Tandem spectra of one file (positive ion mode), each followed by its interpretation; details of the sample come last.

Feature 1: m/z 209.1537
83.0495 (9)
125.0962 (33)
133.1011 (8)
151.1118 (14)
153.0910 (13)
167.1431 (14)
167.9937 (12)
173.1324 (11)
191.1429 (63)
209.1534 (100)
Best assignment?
Fragments: 191.1429 C13H19O+, 151.1118 C10H15O+, 125.0962 C8H13O+. Composition C13H21O2+; not identified further. (p = 1.00). Eluted at 567 s.
Possible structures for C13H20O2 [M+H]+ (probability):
- 0.19 CC(=O)C=CC12OC1(C)CCCC2(C)C
- 0.03 Theaspirone, CC1=CC(=O)CC(C)(C)C12CCC(C)O2
- 0.78 none of these

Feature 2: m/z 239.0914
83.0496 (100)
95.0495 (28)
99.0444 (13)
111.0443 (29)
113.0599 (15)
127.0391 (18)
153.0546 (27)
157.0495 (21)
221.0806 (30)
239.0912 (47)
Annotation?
Peaks explained: 221.0806 C12H13O4+, 157.0495 C7H9O4+, 153.0546 C8H9O3+, 111.0443 C6H7O2+, 95.0495 C6H7O+, 83.0496 C5H7O+. Composition C12H15O5+; not identified further. (p = 0.96). Eluted at 508 s.

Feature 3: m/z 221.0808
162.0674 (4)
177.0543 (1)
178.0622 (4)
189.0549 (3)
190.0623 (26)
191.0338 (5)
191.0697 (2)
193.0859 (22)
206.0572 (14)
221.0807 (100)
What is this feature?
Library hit: 3,4,5-Trimethoxycinnamic acid; C12H14O5; [M+H-H2O]+; COc1cc(C=CC(=O)O)cc(OC)c1OC. Stereochemistry is not determined. Eluted at 460 s.

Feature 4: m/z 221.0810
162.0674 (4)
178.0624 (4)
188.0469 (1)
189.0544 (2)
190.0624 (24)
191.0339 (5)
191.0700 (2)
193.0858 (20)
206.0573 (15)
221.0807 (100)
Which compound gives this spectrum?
Main product ions: 193.0858 C11H13O3+, 191.0339 C10H7O4+. 3,4,5-Trimethoxycinnamic acid, C12H14O5, [M+H-H2O]+, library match (level 2). SMILES c1(C=CC(=O)O)cc(OC)c(OC)c(OC)c1. Eluted at 504 s.

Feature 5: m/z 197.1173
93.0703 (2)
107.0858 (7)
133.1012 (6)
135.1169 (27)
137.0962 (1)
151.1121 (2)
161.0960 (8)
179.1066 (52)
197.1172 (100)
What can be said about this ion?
Neutral formula C11H16O3 ([M+H]+); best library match Loliolide, SMILES O1C(=O)C=C2C(C)(C)CC(O)CC12C. Eluted at 440 s.

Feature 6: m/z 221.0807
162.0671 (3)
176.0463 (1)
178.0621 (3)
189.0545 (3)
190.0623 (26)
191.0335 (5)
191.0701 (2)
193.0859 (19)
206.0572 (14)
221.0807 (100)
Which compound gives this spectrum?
Losses: CO (carbon monoxide) to 193.0859, CH2O (formaldehyde) to 191.0701, CH4O (methanol) to 189.0545. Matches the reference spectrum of 3,4,5-Trimethoxycinnamic acid. Formula C12H14O5, ion [M+H-H2O]+, structure COc1cc(C=CC(=O)O)cc(OC)c1OC. Stereochemistry is not determined. Eluted at 434 s.

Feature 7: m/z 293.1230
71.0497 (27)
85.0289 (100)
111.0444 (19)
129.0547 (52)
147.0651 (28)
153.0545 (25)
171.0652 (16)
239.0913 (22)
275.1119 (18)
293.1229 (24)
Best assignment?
Peaks explained: 239.0913 C12H15O5+, 153.0545 C8H9O3+, 147.0651 C6H11O4+, 129.0547 C6H9O3+, 85.0289 C4H5O2+, 71.0497 C4H7O+. Composition C12H21O8+; not identified further. (p = 1.00). Eluted at 495 s.

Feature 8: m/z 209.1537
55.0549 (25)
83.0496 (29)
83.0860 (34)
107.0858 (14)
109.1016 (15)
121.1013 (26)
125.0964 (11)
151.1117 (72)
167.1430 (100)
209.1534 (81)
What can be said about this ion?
Main product ions: 167.1430 C11H19O+, 151.1117 C10H15O+. Composition C13H21O2+; not identified further. (p = 1.00). Eluted at 276 s.

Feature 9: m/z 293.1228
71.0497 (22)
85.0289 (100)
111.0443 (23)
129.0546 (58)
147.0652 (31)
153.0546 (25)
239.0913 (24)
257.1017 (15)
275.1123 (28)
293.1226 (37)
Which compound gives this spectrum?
Main product ions: 129.0546 C6H9O3+, 85.0289 C4H5O2+. Composition C12H21O8+; not identified further. (p = 1.00). Eluted at 506 s.

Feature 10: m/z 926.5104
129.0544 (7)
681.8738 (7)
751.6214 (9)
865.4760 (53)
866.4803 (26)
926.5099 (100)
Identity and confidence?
No annotation. Eluted at 428 s.

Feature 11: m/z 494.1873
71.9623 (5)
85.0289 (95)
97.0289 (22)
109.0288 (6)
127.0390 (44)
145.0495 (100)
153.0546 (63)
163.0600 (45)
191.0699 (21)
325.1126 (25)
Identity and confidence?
Peaks explained: 163.0600 C6H11O5+, 153.0546 C8H9O3+, 145.0495 C6H9O4+, 85.0289 C4H5O2+. Likely formula C20H28O13 ([M+NH4]+, ion C20H32NO13+). (p = 0.98). Eluted at 209 s.
Possible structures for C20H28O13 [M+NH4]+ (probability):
- 0.09 COC(=O)c1ccc(OC2OC(CO)C(O)C(O)C2OC2OC(CO)C(O)C(O)C2O)cc1
- 0.07 COC(=O)c1ccc(OC2OC(CO)C(OC3OC(CO)C(O)C(O)C3O)C(O)C2O)cc1
- 0.07 COC(=O)c1ccccc1OC1OC(COC2OC(CO)C(O)C(O)C2O)C(O)C(O)C1O (in silico)
- 0.04 COC(=O)c1ccccc1OC1OC(CO)C(O)C(O)C1OC1OC(CO)C(O)C(O)C1O
- 0.03 COC(=O)c1ccccc1OC1OC(CO)C(OC2OC(CO)C(O)C(O)C2O)C(O)C1O
- 0.70 none of these

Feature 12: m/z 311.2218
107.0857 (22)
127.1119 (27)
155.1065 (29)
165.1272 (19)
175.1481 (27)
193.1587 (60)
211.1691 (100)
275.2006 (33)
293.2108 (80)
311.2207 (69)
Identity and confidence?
Peaks explained: 293.2108 C18H29O3+, 275.2006 C18H27O2+, 211.1691 C13H23O2+, 193.1587 C13H21O+, 175.1481 C13H19+, 155.1065 C9H15O2+. Composition C18H31O4+; not identified further. (p = 0.99). Eluted at 574 s.

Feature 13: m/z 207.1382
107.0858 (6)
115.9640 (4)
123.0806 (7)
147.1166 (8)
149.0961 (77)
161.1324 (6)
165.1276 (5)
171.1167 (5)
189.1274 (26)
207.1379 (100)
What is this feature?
Main product ions: 189.1274 C13H17O+, 149.0961 C10H13O+, 147.1166 C11H15+, 123.0806 C8H11O+. Composition C13H19O2+; not identified further. (p = 1.00). Eluted at 331 s.

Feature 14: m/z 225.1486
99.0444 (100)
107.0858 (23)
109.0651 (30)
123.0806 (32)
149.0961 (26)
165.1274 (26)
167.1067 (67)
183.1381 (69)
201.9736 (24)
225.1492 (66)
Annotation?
Peaks explained: 183.1381 C11H19O2+, 99.0444 C5H7O2+. Composition C13H21O3+; not identified further. (p = 1.00). Eluted at 307 s.

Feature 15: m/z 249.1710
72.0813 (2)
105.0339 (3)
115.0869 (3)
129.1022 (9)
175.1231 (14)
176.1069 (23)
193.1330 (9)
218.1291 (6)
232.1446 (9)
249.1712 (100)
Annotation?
Main product ions: 176.1069 C11H14NO+, 175.1231 C11H15N2+. Likely formula C13H20N4O ([M+H]+, ion C13H21N4O+). (p = 0.93). Eluted at 285 s.

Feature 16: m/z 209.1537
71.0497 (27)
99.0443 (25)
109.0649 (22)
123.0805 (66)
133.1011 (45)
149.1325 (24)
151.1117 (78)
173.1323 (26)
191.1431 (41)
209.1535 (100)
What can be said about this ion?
Assigned ions: 151.1117 C10H15O+, 123.0805 C8H11O+. Composition C13H21O2+; not identified further. (p = 1.00). Eluted at 449 s.

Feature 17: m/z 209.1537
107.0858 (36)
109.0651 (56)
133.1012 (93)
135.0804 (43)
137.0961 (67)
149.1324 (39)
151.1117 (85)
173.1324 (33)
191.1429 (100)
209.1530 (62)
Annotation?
Main product ions: 191.1429 C13H19O+, 151.1117 C10H15O+, 137.0961 C9H13O+, 133.1012 C10H13+. Composition C13H21O2+; not identified further. (p = 1.00). Eluted at 555 s.
Possible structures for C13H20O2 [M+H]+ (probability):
- 0.08 CC(=O)C=CC12OC1(C)CCCC2(C)C
- 0.04 hydroxy-beta-ionone, CC(=O)C=CC1=C(C)CC(O)CC1(C)C
- 0.88 none of these

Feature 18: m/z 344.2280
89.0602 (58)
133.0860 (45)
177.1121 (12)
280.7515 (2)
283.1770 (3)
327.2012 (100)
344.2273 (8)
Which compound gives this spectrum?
Fragment formulas: 327.2012 C14H31O8+, 177.1121 C8H17O4+, 133.0860 C6H13O3+, 89.0602 C4H9O2+. C14H30O8, seen as [M+NH4]+; assigned to heptaethylene glycol, OCCOCCOCCOCCOCCOCCOCCO. (p = 0.94). Eluted at 213 s.
Possible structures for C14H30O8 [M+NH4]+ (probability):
- 0.94 heptaethylene glycol, OCCOCCOCCOCCOCCOCCOCCO
- 0.06 none of these

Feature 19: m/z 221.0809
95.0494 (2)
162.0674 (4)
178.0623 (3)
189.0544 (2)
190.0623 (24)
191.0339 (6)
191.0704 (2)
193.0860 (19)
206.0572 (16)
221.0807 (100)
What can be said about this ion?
Assigned ions: 193.0860 C11H13O3+, 191.0339 C10H7O4+, 189.0544 C11H9O3+. [M+H-H2O]+, C12H14O5, COc1cc(C=CC(=O)O)cc(OC)c1OC, 3,4,5-Trimethoxycinnamic acid [level 2] A positional isomer or stereoisomer could give the same spectrum. Eluted at 585 s.

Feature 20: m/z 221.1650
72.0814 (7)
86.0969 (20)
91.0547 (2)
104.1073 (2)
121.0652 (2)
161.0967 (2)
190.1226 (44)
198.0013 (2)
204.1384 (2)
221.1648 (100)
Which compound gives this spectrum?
Fragments: 190.1226 C12H16NO+, 86.0969 C5H12N+. Likely formula C13H20N2O ([M+H]+, ion C13H21N2O+). Class: Benzene and substituted derivatives. (p = 0.96). Eluted at 203 s.
Possible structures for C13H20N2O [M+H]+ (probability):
- 0.17 CNCCCCNC(=O)Cc1ccccc1 (in silico)
- 0.83 none of these

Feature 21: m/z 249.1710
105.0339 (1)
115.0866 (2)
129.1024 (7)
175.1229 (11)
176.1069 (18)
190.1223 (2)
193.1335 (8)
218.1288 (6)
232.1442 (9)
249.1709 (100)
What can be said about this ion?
Assigned ions: 232.1442 C13H18N3O+, 218.1288 C12H16N3O+, 193.1335 C11H17N2O+, 176.1069 C11H14NO+, 175.1229 C11H15N2+, 129.1024 C6H13N2O+. Likely formula C13H20N4O ([M+H]+, ion C13H21N4O+). (p = 0.93). Eluted at 274 s.

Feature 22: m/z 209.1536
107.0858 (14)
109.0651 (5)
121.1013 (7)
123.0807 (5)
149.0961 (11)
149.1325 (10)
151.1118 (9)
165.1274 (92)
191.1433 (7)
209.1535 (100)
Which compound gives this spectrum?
Fragments: 191.1433 C13H19O+, 165.1274 C11H17O+, 151.1118 C10H15O+, 149.1325 C11H17+, 149.0961 C10H13O+, 107.0858 C8H11+. Composition C13H21O2+; not identified further. (p = 1.00). Eluted at 438 s.

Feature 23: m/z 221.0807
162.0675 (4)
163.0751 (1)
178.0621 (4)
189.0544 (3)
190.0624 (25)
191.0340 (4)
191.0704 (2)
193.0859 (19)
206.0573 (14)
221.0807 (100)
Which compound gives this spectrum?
Fragment formulas: 193.0859 C11H13O3+, 191.0704 C11H11O3+, 191.0340 C10H7O4+, 189.0544 C11H9O3+. 3,4,5-Trimethoxycinnamic acid, C12H14O5, [M+H-H2O]+, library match (level 2). SMILES COc1cc(C=CC(=O)O)cc(OC)c1OC. Eluted at 412 s.

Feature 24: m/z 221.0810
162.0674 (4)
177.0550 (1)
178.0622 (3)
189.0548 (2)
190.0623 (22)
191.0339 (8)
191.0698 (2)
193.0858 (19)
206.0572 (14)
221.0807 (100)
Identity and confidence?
Fragment formulas: 193.0858 C11H13O3+, 191.0339 C10H7O4+. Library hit: 3,4,5-Trimethoxycinnamic acid; C12H14O5; [M+H-H2O]+; COc1cc(C=CC(=O)O)cc(OC)c1OC. Eluted at 540 s.

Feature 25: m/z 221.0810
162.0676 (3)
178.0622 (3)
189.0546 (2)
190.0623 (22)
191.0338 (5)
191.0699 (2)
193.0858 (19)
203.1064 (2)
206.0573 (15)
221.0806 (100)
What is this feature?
Putatively 3,4,5-Trimethoxycinnamic acid (C12H14O5, [M+H-H2O]+): COc1cc(C=CC(=O)O)cc(OC)c1OC Stereochemistry is not determined. Eluted at 486 s.

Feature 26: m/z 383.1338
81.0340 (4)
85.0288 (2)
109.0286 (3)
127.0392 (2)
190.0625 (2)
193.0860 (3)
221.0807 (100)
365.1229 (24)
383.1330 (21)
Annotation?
Main product ions: 365.1229 C18H21O8+, 221.0807 C12H13O4+. Composition C18H23O9+; not identified further. (p = 1.00). Eluted at 530 s.

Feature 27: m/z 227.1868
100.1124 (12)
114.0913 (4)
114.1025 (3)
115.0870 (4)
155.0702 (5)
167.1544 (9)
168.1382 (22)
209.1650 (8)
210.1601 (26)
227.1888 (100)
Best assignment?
Unknown. Eluted at 285 s.

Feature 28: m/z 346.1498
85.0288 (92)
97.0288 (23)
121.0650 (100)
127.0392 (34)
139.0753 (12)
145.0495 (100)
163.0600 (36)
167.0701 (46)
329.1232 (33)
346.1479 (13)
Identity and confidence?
Fragment formulas: 167.0701 C9H11O3+, 145.0495 C6H9O4+, 121.0650 C8H9O+, 85.0288 C4H5O2+. Likely formula C15H20O8 ([M+NH4]+, ion C15H24NO8+). (p = 0.97). Eluted at 290 s.
Possible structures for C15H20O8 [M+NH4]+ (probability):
- 0.14 3-phenyllactyl-glucose, O=C(OC1OC(CO)C(O)C(O)C1O)C(O)Cc1ccccc1
- 0.06 O=C(O)C(Cc1ccccc1)OC1OC(CO)C(O)C(O)C1O (in silico)
- 0.03 O=C(O)C(COC1OC(CO)C(O)C(O)C1O)c1ccccc1
- 0.77 none of these

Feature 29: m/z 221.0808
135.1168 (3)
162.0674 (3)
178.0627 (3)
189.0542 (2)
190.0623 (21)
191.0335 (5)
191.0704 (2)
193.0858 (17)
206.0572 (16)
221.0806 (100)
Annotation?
Losses: CO (carbon monoxide) to 193.0858. Putatively 3,4,5-Trimethoxycinnamic acid (C12H14O5, [M+H-H2O]+): COc1cc(C=CC(=O)O)cc(OC)c1OC. Eluted at 445 s.

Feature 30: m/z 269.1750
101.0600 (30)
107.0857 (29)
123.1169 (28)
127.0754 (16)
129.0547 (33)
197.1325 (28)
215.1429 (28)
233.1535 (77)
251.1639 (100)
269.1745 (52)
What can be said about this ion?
Main product ions: 251.1639 C15H23O3+, 233.1535 C15H21O2+, 129.0547 C6H9O3+, 101.0600 C5H9O2+. Composition C15H25O4+; not identified further. (p = 1.00). Eluted at 581 s.

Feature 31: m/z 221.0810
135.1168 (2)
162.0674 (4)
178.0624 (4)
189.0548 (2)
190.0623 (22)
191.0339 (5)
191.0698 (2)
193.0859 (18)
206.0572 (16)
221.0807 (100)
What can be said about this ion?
Main product ions: 193.0859 C11H13O3+, 191.0339 C10H7O4+. Composition C12H13O4+; not identified further. (p = 1.00). Eluted at 529 s.

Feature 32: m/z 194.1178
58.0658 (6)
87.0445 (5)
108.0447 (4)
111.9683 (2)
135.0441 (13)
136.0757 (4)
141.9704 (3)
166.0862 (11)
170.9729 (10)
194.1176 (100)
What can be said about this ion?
Fragments: 166.0862 C9H12NO2+, 135.0441 C8H7O2+. Composition C11H16NO2+; not identified further. (p = 0.98). Eluted at 267 s.
Possible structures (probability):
- 0.08 1,3-Benzodioxolylbutanamine, CCC(N)Cc1ccc2c(c1)OCO2 as [M+H]+
- 0.06 trimethyl-(2-oxo-2-phenoxyethyl)azanium, C[N+](C)(C)CC(=O)Oc1ccccc1 as [M]+
- 0.86 none of these

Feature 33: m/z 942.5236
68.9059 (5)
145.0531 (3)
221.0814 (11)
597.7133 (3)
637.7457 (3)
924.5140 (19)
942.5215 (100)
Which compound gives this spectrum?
Not annotated. Eluted at 563 s.

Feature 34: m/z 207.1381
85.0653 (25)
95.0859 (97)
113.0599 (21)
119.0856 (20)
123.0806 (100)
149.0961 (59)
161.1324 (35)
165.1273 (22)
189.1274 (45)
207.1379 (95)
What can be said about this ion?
Fragment formulas: 189.1274 C13H17O+, 149.0961 C10H13O+, 123.0806 C8H11O+, 95.0859 C7H11+. Composition C13H19O2+; not identified further. (p = 1.00). Eluted at 383 s.

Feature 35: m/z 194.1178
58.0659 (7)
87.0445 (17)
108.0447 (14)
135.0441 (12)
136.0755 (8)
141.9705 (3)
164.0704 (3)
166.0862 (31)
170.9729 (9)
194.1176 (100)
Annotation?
Composition C11H16NO2+; not identified further. (p = 0.93). Eluted at 278 s.

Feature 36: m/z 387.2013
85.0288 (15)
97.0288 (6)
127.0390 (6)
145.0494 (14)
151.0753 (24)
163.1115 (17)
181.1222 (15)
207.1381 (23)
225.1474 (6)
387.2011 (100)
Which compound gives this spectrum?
Main product ions: 207.1381 C13H19O2+, 163.1115 C11H15O+, 151.0753 C9H11O2+. Composition C19H31O8+; not identified further. (p = 0.98). Eluted at 404 s.

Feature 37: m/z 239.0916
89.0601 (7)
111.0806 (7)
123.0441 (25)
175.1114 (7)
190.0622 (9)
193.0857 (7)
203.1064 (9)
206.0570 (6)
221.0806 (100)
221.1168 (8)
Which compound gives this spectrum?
Losses: H2O (water) to 221.0806, CH2O2 (formic acid (or H2O + CO)) to 193.0857. [M+H]+ of C12H14O5. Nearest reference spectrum 3,4,5-Trimethoxycinnamic acid, COc1cc(C=CC(=O)O)cc(OC)c1OC; the fit is partial, so an isomer is as likely. Eluted at 520 s.

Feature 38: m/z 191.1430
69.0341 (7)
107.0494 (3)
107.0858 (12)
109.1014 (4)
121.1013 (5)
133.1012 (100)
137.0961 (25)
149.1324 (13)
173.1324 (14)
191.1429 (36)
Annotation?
Main product ions: 173.1324 C13H17+, 149.1324 C11H17+, 137.0961 C9H13O+, 133.1012 C10H13+. Composition C13H19O+; not identified further. (p = 1.00). Eluted at 458 s.
Possible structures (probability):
- 0.09 CC1=CC(=O)CC(C)(C)C1C=CC(C)O as [M+H-H2O]+
- 0.05 4-(2,6,6-Trimethylcyclohexa-1,3-dienyl)but-3-en-2-one, CC(=O)C=CC1=C(C)C=CCC1(C)C as [M+H]+
- 0.04 CC(=O)C=CC1C(C)=CCC(O)C1(C)C as [M+H-H2O]+
- 0.03 Megastigmatrienone, C=CC=CC1C(C)=CC(=O)CC1(C)C as [M+H]+
- 0.79 none of these

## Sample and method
Source: Solanum
Instrument: Q Exactive Plus
Preparation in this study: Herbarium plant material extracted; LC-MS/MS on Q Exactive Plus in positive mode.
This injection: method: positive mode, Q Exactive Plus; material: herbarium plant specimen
Project: RFA Herbarium Solanum samples 2018
Repository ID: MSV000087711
